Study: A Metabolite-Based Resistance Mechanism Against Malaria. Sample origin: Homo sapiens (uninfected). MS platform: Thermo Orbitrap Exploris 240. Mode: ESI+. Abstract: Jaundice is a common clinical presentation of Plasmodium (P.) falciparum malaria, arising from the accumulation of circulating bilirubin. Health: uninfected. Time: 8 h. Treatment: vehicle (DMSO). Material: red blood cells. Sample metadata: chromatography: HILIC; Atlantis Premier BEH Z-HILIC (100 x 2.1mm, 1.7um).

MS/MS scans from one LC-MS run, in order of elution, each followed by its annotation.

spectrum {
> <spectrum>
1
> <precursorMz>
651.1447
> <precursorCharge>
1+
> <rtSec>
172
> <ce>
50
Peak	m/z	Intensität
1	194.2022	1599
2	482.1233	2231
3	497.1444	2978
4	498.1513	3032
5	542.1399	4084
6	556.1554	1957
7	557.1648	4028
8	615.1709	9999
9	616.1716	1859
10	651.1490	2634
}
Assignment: No confident match or formula.

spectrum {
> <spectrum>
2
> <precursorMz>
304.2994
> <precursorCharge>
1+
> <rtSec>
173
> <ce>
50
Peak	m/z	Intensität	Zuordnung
1	58.0651	3969	C3H8N+
2	91.0542	9999	C7H7+
3	212.2375	2536	C14H30N+ (C7H8 lost)
4	304.2996	7836	precursor
}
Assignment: Composition C21H38N+; not identified further. Class: Benzene and substituted derivatives. Estimated probability 1.00.

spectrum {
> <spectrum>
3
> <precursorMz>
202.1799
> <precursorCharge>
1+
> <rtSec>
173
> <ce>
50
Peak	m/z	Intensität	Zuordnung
1	57.0698	740	C4H9+
2	62.0600	4777	C2H8NO+
3	81.0700	436	C6H9+
4	84.0810	588	C5H10N+ tetrahydropyridinium (piperidine type)
5	85.0647	1535	C5H9O+
6	102.0913	9999	C5H12NO+
7	202.1802	6865	precursor
}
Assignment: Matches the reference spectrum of 4-Hydroxy-1-(2-hydroxyethyl)-2,2,6,6-tetramethylpiperidine. Formula C11H23NO2, ion [M+H]+, structure CC1(C)CC(O)CC(C)(C)N1CCO.

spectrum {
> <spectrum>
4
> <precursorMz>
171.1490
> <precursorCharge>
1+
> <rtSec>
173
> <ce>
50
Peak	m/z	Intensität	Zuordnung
1	46.0651	9999	C2H8N+
2	48.9785	1748
3	55.0541	3371	C4H7+
4	67.0996	1979
5	72.0443	8647	C3H6NO+ (C6H13N lost)
6	72.0980	1833
7	89.0710	3171	C3H9N2O+ (C6H10 lost)
8	153.1373	2178
9	171.1488	5131	precursor
}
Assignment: Likely formula C9H18N2O ([M+H]+, ion C9H19N2O+). Class: Organic carbonic acids and derivatives. Estimated probability 0.96.
Chance of each structure for C9H18N2O [M+H]+: 0.19 3-Cyclohexyl-1,1-dimethylurea, CN(C)C(=O)NC1CCCCC1; 0.81 not listed

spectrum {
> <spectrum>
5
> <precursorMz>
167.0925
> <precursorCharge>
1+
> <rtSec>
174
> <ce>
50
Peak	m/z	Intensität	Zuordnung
1	46.0633	3112
2	81.0449	9999	C4H5N2+ (C3H6N2O lost)
3	96.9703	3133
4	122.0712	3487	C6H8N3+ (CH3NO lost)
5	139.0986	3402	C6H11N4+ (CO lost)
6	167.0933	4534	precursor
}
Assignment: Likely formula C7H10N4O ([M+H]+, ion C7H11N4O+). Estimated probability 0.90.
Chance of each structure for C7H10N4O [M+H]+: 0.30 4-amino-5-formamidomethyl-2-methylpyrimidine, Cc1ncc(CNC=O)c(N)n1; 0.10 Cc1cnc(CNC=O)nc1N (in silico); 0.04 4,5,6,7-tetrahydro-1H-imidazo[4,5-c]pyridine-6-carboxamide, NC(=O)C1Cc2[nH]cnc2CN1; 0.56 not listed
